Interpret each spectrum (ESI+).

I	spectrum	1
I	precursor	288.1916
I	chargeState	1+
70.0655	130 = C4H8N+
72.0811	999 = C4H10N+
74.0603	180 = C3H8NO+
84.0809	70 = C5H10N+
86.0965	265 = C5H12N+
118.0864	179 = C5H12NO2+
120.0808	93 = C8H10N+
131.0816	128 = C5H11N2O2+
132.1021	137 = C6H14NO2+
143.1181	694 = C7H15N2O+
159.0764	160 = C6H11N2O3+
171.1129	507 = C8H15N2O2+
175.1193	79
189.1236	389 = C8H17N2O3+ loss of C5H9NO
$$$$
Likely formula C13H25N3O4 ([M+H]+, ion C13H26N3O4+). Confidence 0.99. Observed at 1.2 min.
Possible structures for C13H25N3O4 [M+H]+ (probability): Ala-Val-Val, CC(N)C(=O)NC(C(=O)NC(C(=O)O)C(C)C)C(C)C: 0.35; Val-Ala-Val, CC(NC(=O)C(N)C(C)C)C(=O)NC(C(=O)O)C(C)C: 0.04; none of these: 0.61

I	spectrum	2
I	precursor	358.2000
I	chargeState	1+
70.0654	318 = C4H8N+
72.0811	243 = C4H10N+
84.0809	86 = C5H10N+
86.0965	999 = C5H12N+
102.0925	85 = C5H12NO+
116.0707	167 = C5H10NO2+
129.1040	97
132.1037	143
133.0610	90 = C4H9N2O3+
181.0999	130 = C14H13+
185.1654	113 = C10H21N2O+
199.1809	253 = C11H23N2O+
209.0959	87 = C15H13O+
227.1794	95
$$$$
Likely formula C16H27N3O6 ([M+H]+, ion C16H28N3O6+). Class: Carboxylic acids and derivatives. Confidence 0.98. Observed at 1.3 min.
Possible structures for C16H27N3O6 [M+H]+ (probability): Pro-Glu-Ile, CCC(C)C(NC(=O)C(CCC(=O)O)NC(=O)C1CCCN1)C(=O)O: 0.12; Glu-Ile-Pro, CCC(C)C(NC(=O)C(N)CCC(=O)O)C(=O)N1CCCC1C(=O)O: 0.03; none of these: 0.85

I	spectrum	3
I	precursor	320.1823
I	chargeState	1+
60.0448	225 = C2H6NO+
70.0654	169 = C4H8N+
72.0810	189 = C4H10N+
74.0603	272 = C3H8NO+
86.0965	612 = C5H12N+
98.0600	257 = C5H8NO+
116.0707	999 = C5H10NO2+
132.1021	272 = C6H14NO2+
143.0817	622 = C6H11N2O2+
161.0920	725 = C6H13N2O3+
173.1286	175 = C8H17N2O2+
189.0872	789 = C7H13N2O4+
233.1493	127 = C10H21N2O4+ loss of C3H5NO2
302.1707	207 = C13H24N3O5+ loss of H2O
$$$$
Likely formula C13H25N3O6 ([M+H]+, ion C13H26N3O6+). Class: Carboxylic acids and derivatives. Confidence 0.99. Observed at 0.9 min.
Possible structures for C13H25N3O6 [M+H]+ (probability): Ser-Thr-Ile, CCC(C)C(NC(=O)C(NC(=O)C(N)CO)C(C)O)C(=O)O: 0.11; Ser-Thr-Leu, CC(C)CC(NC(=O)C(NC(=O)C(N)CO)C(C)O)C(=O)O: 0.09; none of these: 0.80

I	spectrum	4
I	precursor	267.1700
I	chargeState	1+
70.0654	69 = C4H8N+
72.0810	761 = C4H10N+
74.0603	531 = C3H8NO+
84.0808	65 = C5H10N+
86.0965	95 = C5H12N+
113.9638	69
120.0809	330 = C8H10N+
136.0759	78 = C8H10NO+
137.0599	537 = C8H9O2+
166.0863	297 = C9H12NO2+
179.0704	234 = C10H11O3+ loss of C4H12N2
250.1435	999 = C14H20NO3+ loss of NH3
251.1471	195
267.1698	705 = precursor
$$$$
The ion is C14H23N2O3+. Class: Phenols. Confidence 1.00. Observed at 1.1 min.

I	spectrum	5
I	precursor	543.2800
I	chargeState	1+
70.0654	966 = C4H8N+
84.0814	92 = C5H10N+
86.0966	471 = C5H12N+
129.1038	154
170.0464	60
187.0741	158
201.1250	65 = C9H17N2O3+
204.0976	256 = C7H14N3O4+
212.1031	403 = C9H14N3O3+
215.1417	133
238.1211	61
284.1243	177 = C12H18N3O5+
301.1500	999
302.1588	161
$$$$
Likely formula C23H38N6O9 ([M+H]+, ion C23H39N6O9+). Confidence 0.90. Observed at 1.1 min.

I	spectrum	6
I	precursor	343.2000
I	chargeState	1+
70.0654	999 = C4H8N+
72.0811	597 = C4H10N+
84.0444	94 = C4H6NO+
84.0809	110 = C5H10N+
86.0965	559 = C5H12N+
116.0707	182 = C5H10NO2+
129.1024	133 = C6H13N2O+
136.0759	130 = C8H10NO+
143.1180	139 = C7H15N2O+
155.0814	176 = C7H11N2O2+
212.1040	135 = C9H14N3O3+
229.1544	101 = C11H21N2O3+
309.1454	96
343.1982	156 = precursor
$$$$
Likely formula C15H26N4O5 ([M+H]+, ion C15H27N4O5+). Confidence 0.93. Observed at 1.5 min.

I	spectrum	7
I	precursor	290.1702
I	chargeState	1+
70.0655	234 = C4H8N+
72.0811	293 = C4H10N+
74.0603	952 = C3H8NO+
84.0445	206 = C4H6NO+
86.0965	999 = C5H12N+
110.0713	125 = C5H8N3+
113.0711	148 = C5H9N2O+
120.0809	252 = C8H10N+
131.0817	517 = C5H11N2O2+
132.1021	581 = C6H14NO2+
143.1181	474 = C7H15N2O+
144.1216	122
159.0764	739 = C6H11N2O3+
189.1236	481 = C8H17N2O3+
$$$$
Likely formula C12H23N3O5 ([M+H]+, ion C12H24N3O5+). Confidence 1.00. Observed at 1.2 min.
Possible structures for C12H23N3O5 [M+H]+ (probability): Thr-Gly-Leu, CC(C)CC(NC(=O)CNC(=O)C(N)C(C)O)C(=O)O: 0.29; Thr-Gly-Ile, CCC(C)C(NC(=O)CNC(=O)C(N)C(C)O)C(=O)O: 0.13; none of these: 0.58

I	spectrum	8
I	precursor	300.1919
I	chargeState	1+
70.0654	879 = C4H8N+
72.0810	252 = C4H10N+
84.0808	128 = C5H10N+
86.0965	999 = C5H12N+
116.0707	209 = C5H10NO2+
129.1023	84 = C6H13N2O+
141.1025	282 = C7H13N2O+
148.0041	67
157.1337	94 = C8H17N2O+
169.0972	269 = C8H13N2O2+
199.1808	220 = C11H23N2O+
227.1753	84 = C12H23N2O2+ loss of C2H3NO2
284.0920	73
300.1912	83 = precursor
$$$$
Likely formula C14H25N3O4 ([M+H]+, ion C14H26N3O4+). Class: Carboxylic acids and derivatives. Confidence 0.96. Observed at 1.6 min.
Possible structures for C14H25N3O4 [M+H]+ (probability): Ala-Ile-Pro, CCC(C)C(NC(=O)C(C)N)C(=O)N1CCCC1C(=O)O: 0.17; Ile-Ala-Pro, CCC(C)C(N)C(=O)NC(C)C(=O)N1CCCC1C(=O)O: 0.07; Leu-Ala-Pro, CC(C)CC(N)C(=O)NC(C)C(=O)N1CCCC1C(=O)O: 0.06; none of these: 0.70

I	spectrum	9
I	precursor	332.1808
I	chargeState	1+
72.0810	625 = C4H10N+
74.0603	219 = C3H8NO+
86.0965	999 = C5H12N+
102.0550	530 = C4H8NO2+
130.0865	453 = C6H12NO2+
132.1021	275 = C6H14NO2+
155.0816	306 = C7H11N2O2+
173.0922	823 = C7H13N2O3+
175.0892	220
175.1103	344
201.0872	563 = C8H13N2O4+
203.1059	373 = C13H15O2+
215.1029	182 = C9H15N2O4+
221.0923	326 = C11H13N2O3+
$$$$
Likely formula C14H25N3O6 ([M+H]+, ion C14H26N3O6+). Confidence 0.99. Observed at 1.3 min.

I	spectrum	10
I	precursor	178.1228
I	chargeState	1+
58.0656	228 = C3H8N+
70.0655	136 = C4H8N+
84.0809	139 = C5H10N+ loss of C6H6O
86.0966	143 = C5H12N+ loss of C6H4O
88.0216	67
91.0542	148 = C7H7+ loss of C4H9NO
110.0726	55
119.0493	522 = C8H7O+ loss of C3H9N
120.0540	46
129.1027	64
155.9769	57
172.9526	171
174.9848	111
178.1227	999 = precursor
$$$$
The ion is C11H16NO+. Class: Benzene and substituted derivatives. Confidence 0.99. Observed at 1.3 min.
Possible structures for C11H16NO [M]+ (probability): (2-formylphenyl)methyl-trimethylazanium, C[N+](C)(C)Cc1ccccc1C=O: 0.28; (3-formylphenyl)methyl-trimethylazanium, C[N+](C)(C)Cc1cccc(C=O)c1: 0.22; trimethyl(phenacyl)azanium, C[N+](C)(C)CC(=O)c1ccccc1: 0.10; none of these: 0.40

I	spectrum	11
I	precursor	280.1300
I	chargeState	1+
70.0654	283 = C4H8N+
72.0811	385 = C4H10N+
84.0808	297 = C5H10N+
86.0965	999 = C5H12N+
88.0392	146 = C3H6NO2+
120.0810	986 = C8H10N+
128.1073	459 = C7H14NO+
129.1025	235 = C6H13N2O+
136.0638	148
136.0763	146 = C8H10NO+
160.0791	231
166.0863	497 = C9H12NO2+
173.1291	139
177.1024	235 = C10H13N2O+
$$$$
Likely formula C13H17N3O4 ([M+H]+, ion C13H18N3O4+). Class: Carboxylic acids and derivatives. Confidence 0.98. Observed at 1.1 min.
Possible structures for C13H17N3O4 [M+H]+ (probability): Gly-Gly-Phe, NCC(=O)NCC(=O)NC(Cc1ccccc1)C(=O)O: 0.24; none of these: 0.76

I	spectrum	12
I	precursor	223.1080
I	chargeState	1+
70.0654	47 = C4H8N+
72.0811	51 = C4H10N+
84.0809	72 = C5H10N+
86.0964	80 = C5H12N+
120.0809	999 = C8H10N+ phenylalanine immonium
121.0843	105
129.1023	57
146.0635	45
155.9748	56
166.0863	523 = C9H12NO2+ (piece *NC(Cc1ccccc1)C(=O)O)
167.0900	71
177.1024	175 = C10H13N2O+ loss of CH2O2
200.9725	46
$$$$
Putatively Glycyl-L-phenylalanine (C11H14N2O3, [M+H]+): NCC(=O)NC(Cc1ccccc1)C(=O)O. Belongs to Carboxylic acids and derivatives. Observed at 1.0 min.

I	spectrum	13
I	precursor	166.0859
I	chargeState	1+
60.0561	47
70.0654	147 = C4H8N+ loss of C5H4O2
84.0809	60 = C5H10N+ loss of C4H2O2
84.9598	477
102.9703	128
110.0714	52
120.0809	999 = C8H10N+ loss of CH2O2
120.9809	61
121.0843	109
142.9673	72
$$$$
The ion is C9H12NO2+. May be an in-source fragment. Confidence 1.00. Observed at 1.1 min.

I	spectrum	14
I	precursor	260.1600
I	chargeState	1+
84.0445	137 = C4H6NO+
84.0809	237 = C5H10N+
86.0965	999 = C5H12N+
101.0709	142
120.0809	80 = C8H10N+
129.0660	171
129.1024	136 = C6H13N2O+
130.0865	79 = C6H12NO2+
132.1021	630 = C6H14NO2+
136.0760	59 = C8H10NO+
143.1180	189 = C7H15N2O+
147.1129	133
189.1235	256 = C8H17N2O3+ loss of C3H5NO
198.1130	60
$$$$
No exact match. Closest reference: Gly-Ile, CCC(C)C(NC(=O)CN)C(=O)O ([M+H]+ 189.1234), shifted by +71.0371 (+C3H5NO). Likely C11H21N3O4, observed as [M+H]+. Most simply an alanine-size residue added, position undetermined. The scaffold is a hypothesis. Observed at 1.0 min.

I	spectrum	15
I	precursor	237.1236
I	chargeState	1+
70.0654	82 = C4H8N+
72.0810	129 = C4H10N+
84.0809	124 = C5H10N+
86.0965	149 = C5H12N+
120.0809	924 = C8H10N+
121.0842	91
129.1024	74 = C6H13N2O+
149.0599	40 = C9H9O2+ loss of C3H8N2O
166.0863	999 = C9H12NO2+ loss of C3H5NO
167.0898	125
175.1191	49
191.1179	61 = C11H15N2O+ loss of CH2O2
213.9228	73
237.1239	56 = precursor
$$$$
Likely formula C12H16N2O3 ([M+H]+, ion C12H17N2O3+). Class: Carboxylic acids and derivatives. Confidence 1.00. Observed at 1.1 min.
Possible structures for C12H16N2O3 [M+H]+ (probability): Ala-phe, CC(N)C(=O)NC(Cc1ccccc1)C(=O)O: 0.26; beta-Ala-Phe, NCCC(=O)NC(Cc1ccccc1)C(=O)O: 0.05; 2-[[2-(methylamino)acetyl]amino]-3-phenylpropanoic acid, CNCC(=O)NC(Cc1ccccc1)C(=O)O (in silico): 0.03; none of these: 0.66

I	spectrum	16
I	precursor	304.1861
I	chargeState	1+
72.0810	248 = C4H10N+
74.0603	404 = C3H8NO+
83.0605	83 = C4H7N2+
86.0964	367 = C5H12N+
100.0757	321 = C5H10NO+
101.0721	113 = C4H9N2O+
127.0867	122 = C6H11N2O+
129.1024	153 = C6H13N2O+
132.1021	233 = C6H14NO2+
145.0973	999 = C6H13N2O2+
150.0583	118
173.0921	709 = C7H13N2O3+
174.0959	82
233.1494	118 = C10H21N2O4+ loss of C3H5NO
$$$$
Likely formula C13H25N3O5 ([M+H]+, ion C13H26N3O5+). Confidence 0.99. Observed at 1.2 min.
Possible structures for C13H25N3O5 [M+H]+ (probability): Thr-Ala-Ile, CCC(C)C(NC(=O)C(C)NC(=O)C(N)C(C)O)C(=O)O: 0.09; Thr-Ala-Leu, CC(C)CC(NC(=O)C(C)NC(=O)C(N)C(C)O)C(=O)O: 0.05; Ala-Thr-Ile, CCC(C)C(NC(=O)C(NC(=O)C(C)N)C(C)O)C(=O)O: 0.03; none of these: 0.83

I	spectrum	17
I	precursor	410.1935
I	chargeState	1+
70.0655	264 = C4H8N+
72.0810	999 = C4H10N+
74.0609	127 = C3H8NO+
84.0445	185 = C4H6NO+
86.0965	511 = C5H12N+
102.0560	128 = C4H8NO2+
104.0529	205
110.0713	141 = C5H8N3+
120.0809	332 = C8H10N+
136.0761	668 = C8H10NO+
182.0841	172
201.1238	325 = C9H17N2O3+
229.1218	185 = C15H17O2+
249.1599	274 = C14H21N2O2+
$$$$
Likely formula C19H27N3O7 ([M+H]+, ion C19H28N3O7+). Confidence 0.97. Observed at 1.5 min.
Possible structures for C19H27N3O7 [M+H]+ (probability): Val-Glu-Tyr, CC(C)C(N)C(=O)NC(CCC(=O)O)C(=O)NC(Cc1ccc(O)cc1)C(=O)O: 0.48; Glu-Val-Tyr, CC(C)C(NC(=O)C(N)CCC(=O)O)C(=O)NC(Cc1ccc(O)cc1)C(=O)O: 0.08; none of these: 0.44

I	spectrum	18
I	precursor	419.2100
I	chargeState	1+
70.0653	194 = C4H8N+
72.0810	301 = C4H10N+
74.0603	176 = C3H8NO+
86.0964	999 = C5H12N+
110.0715	120 = C5H8N3+
143.1180	137 = C7H15N2O+
173.1284	128 = C8H17N2O2+
189.0871	157 = C7H13N2O4+
189.1262	129
201.1262	151
203.1028	225 = C8H15N2O4+
203.1394	174 = C9H19N2O3+
217.0817	191 = C8H13N2O5+
231.0975	279 = C9H15N2O5+
$$$$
Likely formula C17H30N4O8 ([M+H]+, ion C17H31N4O8+). Confidence 0.94. Observed at 0.9 min.

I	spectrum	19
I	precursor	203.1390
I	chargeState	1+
70.0654	190 = C4H8N+
72.0811	267 = C4H10N+
84.0446	224 = C4H6NO+
84.0809	490 = C5H10N+
86.0965	999 = C5H12N+
110.0714	198
120.0809	727 = C8H10N+ loss of CH9NO3
126.0551	238 = C6H8NO2+ loss of C3H11NO
129.1023	240 = C6H13N2O+ loss of C3H6O2
130.0865	183 = C6H12NO2+ loss of C3H7NO
132.1021	760 = C6H14NO2+ loss of C3H5NO
138.0553	288
144.0658	132 = C6H10NO3+ loss of C3H9N
147.1131	227 = C6H15N2O2+ loss of C3H4O
$$$$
The ion is C9H19N2O3+. Class: Carboxylic acids and derivatives. Confidence 1.00. Possibly an in-source product of scan 18. Observed at 1.0 min.

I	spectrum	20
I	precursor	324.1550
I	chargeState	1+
70.0654	149 = C4H8N+
72.0810	223 = C4H10N+
74.0603	380 = C3H8NO+
84.0808	107 = C5H10N+
85.0398	187 = C3H5N2O+
86.0601	317 = C4H8NO+
86.0965	311 = C5H12N+
110.0713	163 = C5H8N3+
113.0710	423 = C5H9N2O+
120.0809	999 = C8H10N+
131.0818	654 = C5H11N2O2+
159.0764	430 = C6H11N2O3+
166.0864	793 = C9H12NO2+
306.1435	123 = C15H20N3O4+ loss of H2O
$$$$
The ion is C15H22N3O5+. Class: Carboxylic acids and derivatives. May be an in-source fragment. Confidence 1.00. Observed at 1.3 min.

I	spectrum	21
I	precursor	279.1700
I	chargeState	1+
70.0654	361 = C4H8N+
72.0811	446 = C4H10N+
84.0444	118 = C4H6NO+
84.0808	224 = C5H10N+
86.0965	999 = C5H12N+
87.0562	96
120.0809	741 = C8H10N+
128.1071	194
129.1024	238 = C6H13N2O+
130.0865	143 = C6H12NO2+
147.1147	126
149.0253	114
160.0790	231
166.0864	490 = C9H12NO2+
$$$$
Tentative: H-Leu-Phe-OH (C15H22N2O3, [M+H]+), CC(C)CC(N)C(=O)NC(Cc1ccccc1)C(=O)O, or a close isomer. Observed at 1.3 min.

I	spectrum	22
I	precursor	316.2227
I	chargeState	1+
70.0654	102 = C4H8N+
72.0810	184 = C4H10N+
86.0965	999 = C5H12N+
87.0998	57
128.1071	66 = C7H14NO+
157.0971	53 = C7H13N2O2+
173.1286	145 = C8H17N2O2+
199.1808	398 = C11H23N2O+
200.1840	60
201.1237	141 = C9H17N2O3+
203.1392	76 = C9H19N2O3+
216.1227	53 = C10H18NO4+
219.1339	96 = C9H19N2O4+ loss of C6H11N
227.1754	127 = C12H23N2O2+ loss of C3H7NO2
$$$$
Likely formula C15H29N3O4 ([M+H]+, ion C15H30N3O4+). Confidence 0.98. Observed at 1.4 min.

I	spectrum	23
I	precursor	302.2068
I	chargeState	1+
72.0810	618 = C4H10N+
86.0965	999 = C5H12N+
87.0997	66
102.0914	201 = C5H12NO+
110.0714	82 = C5H8N3+
123.1170	51 = C9H15+
145.0972	64 = C6H13N2O2+
159.1128	349 = C7H15N2O2+
185.1651	569 = C10H21N2O+
186.1687	82
187.1081	94 = C8H15N2O3+
189.1238	56 = C8H17N2O3+
203.1392	111 = C9H19N2O3+ loss of C5H9NO
213.1599	225 = C11H21N2O2+ loss of C3H7NO2
$$$$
Likely formula C14H27N3O4 ([M+H]+, ion C14H28N3O4+). Class: Polypeptides. Confidence 0.97. Observed at 1.0 min.
Possible structures for C14H27N3O4 [M+H]+ (probability): Ile-Val-Ala, CCC(C)C(N)C(=O)NC(C(=O)NC(C)C(=O)O)C(C)C: 0.06; Val-Ile-Ala, CCC(C)C(NC(=O)C(N)C(C)C)C(=O)NC(C)C(=O)O: 0.04; none of these: 0.90

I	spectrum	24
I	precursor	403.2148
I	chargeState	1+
70.0654	173 = C4H8N+
72.0810	670 = C4H10N+
86.0965	999 = C5H12N+
102.0550	187 = C4H8NO2+
132.1022	175 = C6H14NO2+
143.1180	172 = C7H15N2O+
155.0816	121 = C7H11N2O2+
171.1132	128 = C8H15N2O2+
173.0947	235
173.1287	184 = C8H17N2O2+
201.0872	310 = C8H13N2O4+
201.1269	147 = C14H17O+
203.1393	223 = C9H19N2O3+
233.1496	113 = C10H21N2O4+
$$$$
Likely formula C17H30N4O7 ([M+H]+, ion C17H31N4O7+). Confidence 0.97. Observed at 1.5 min.

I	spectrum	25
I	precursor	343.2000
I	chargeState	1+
70.0654	999 = C4H8N+
72.0810	581 = C4H10N+
84.0452	124 = C4H6NO+
84.0809	178 = C5H10N+
86.0965	776 = C5H12N+
110.0713	141 = C5H8N3+
115.0868	134 = C5H11N2O+
116.0707	347 = C5H10NO2+
129.1024	235 = C6H13N2O+
136.0760	511 = C8H10NO+
183.1127	130 = C9H15N2O2+
229.1548	254 = C11H21N2O3+
239.1388	227 = C12H19N2O3+
309.1432	248
$$$$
Likely formula C15H26N4O5 ([M+H]+, ion C15H27N4O5+). Confidence 0.97. Observed at 1.1 min.

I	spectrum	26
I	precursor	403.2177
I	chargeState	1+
70.0654	141 = C4H8N+
72.0810	587 = C4H10N+
84.0453	79 = C4H6NO+
86.0964	999 = C5H12N+
102.0560	78 = C4H8NO2+
129.1023	94 = C6H13N2O+
157.1357	105
171.1514	77
173.0945	108
185.1678	79
187.1106	84
200.1060	83 = C13H14NO+
201.0872	122 = C8H13N2O4+
203.1388	114 = C9H19N2O3+
$$$$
Likely formula C17H30N4O7 ([M+H]+, ion C17H31N4O7+). Confidence 0.97. Observed at 0.9 min.

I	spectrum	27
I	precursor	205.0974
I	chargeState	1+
118.0652	80 = C8H8N+ loss of C3H5NO2
132.0809	47 = C9H10N+ loss of C2H3NO2
144.0809	116 = C10H10N+ loss of CH3NO2
146.0601	754 = C9H8NO+ loss of C2H5NO
147.0636	93
159.0916	84 = C10H11N2+ loss of CH2O2
170.0600	43 = C11H8NO+ loss of H2O + NH3
188.0708	999 = C11H10NO2+ loss of NH3
189.0741	165
$$$$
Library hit: Tryptophan; C11H12N2O2; [M+H]+; NC(Cc1c[nH]c2ccccc12)C(=O)O. The isomer O=C(O)CNCc1c[nH]c2ccccc12 fits about as well. Class: Indoles and derivatives. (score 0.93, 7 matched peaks). Observed at 1.1 min.

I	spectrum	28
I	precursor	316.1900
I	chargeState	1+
70.0654	553 = C4H8N+
72.0810	190 = C4H10N+
84.0808	140 = C5H10N+
86.0965	999 = C5H12N+
116.0707	224 = C5H10NO2+
129.1023	138 = C6H13N2O+
132.1022	215 = C6H14NO2+
141.0661	154 = C6H9N2O2+
157.0971	218 = C7H13N2O2+
159.0786	112
173.1286	139 = C8H17N2O2+
185.0923	128 = C8H13N2O3+
187.0719	98 = C7H11N2O4+
229.1544	235 = C11H21N2O3+ loss of C3H5NO2
$$$$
Likely formula C14H25N3O5 ([M+H]+, ion C14H26N3O5+). Confidence 0.99. Observed at 1.2 min.
Possible structures for C14H25N3O5 [M+H]+ (probability): Ser-Pro-Leu, CC(C)CC(NC(=O)C1CCCN1C(=O)C(N)CO)C(=O)O: 0.12; Ser-Pro-Ile, CCC(C)C(NC(=O)C1CCCN1C(=O)C(N)CO)C(=O)O: 0.06; none of these: 0.82

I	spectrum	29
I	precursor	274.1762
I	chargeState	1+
70.0654	58 = C4H8N+
72.0810	421 = C4H10N+
84.0808	90 = C5H10N+
86.0965	597 = C5H12N+
115.0867	999 = C5H11N2O+
116.0902	62
118.0861	66 = C5H12NO2+
129.1023	246 = C6H13N2O+
132.1021	528 = C6H14NO2+
143.0816	674 = C6H11N2O2+
144.0851	57
157.0970	83 = C7H13N2O2+
157.1336	100 = C8H17N2O+
203.1391	204 = C9H19N2O3+ loss of C3H5NO
$$$$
Likely formula C12H23N3O4 ([M+H]+, ion C12H24N3O4+). Confidence 1.00. Observed at 1.1 min.

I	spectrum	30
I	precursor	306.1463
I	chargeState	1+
70.0654	146 = C4H8N+
72.0810	646 = C4H10N+
84.0444	73 = C4H6NO+
84.0808	94 = C5H10N+
86.0965	218 = C5H12N+
104.0528	242 = C4H10NS+
110.0714	69 = C5H8N3+
120.0823	61
129.1024	999 = C6H13N2O+
130.1061	77
133.0319	140 = C5H9O2S+
150.0584	507 = C5H12NO2S+
157.0972	203 = C7H13N2O2+
207.0804	74 = C7H15N2O3S+ loss of C5H9NO
$$$$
Likely formula C12H23N3O4S ([M+H]+, ion C12H24N3O4S+). Class: Carboxylic acids and derivatives. Confidence 0.98. Observed at 1.0 min.
Possible structures for C12H23N3O4S [M+H]+ (probability): Val-Gly-Met, CSCCC(NC(=O)CNC(=O)C(N)C(C)C)C(=O)O: 0.23; Gly-Val-Met, CSCCC(NC(=O)C(NC(=O)CN)C(C)C)C(=O)O: 0.10; none of these: 0.67

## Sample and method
Species: Mus musculus
Instrument: Q Exactive
Time: age 11.5 weeks
Treatment: air (control)
Genotype: Ldlr knockout
Material: feces
Medium: high-fat diet
Health: healthy
Method: RPLC positive mode Q Exactive
Title: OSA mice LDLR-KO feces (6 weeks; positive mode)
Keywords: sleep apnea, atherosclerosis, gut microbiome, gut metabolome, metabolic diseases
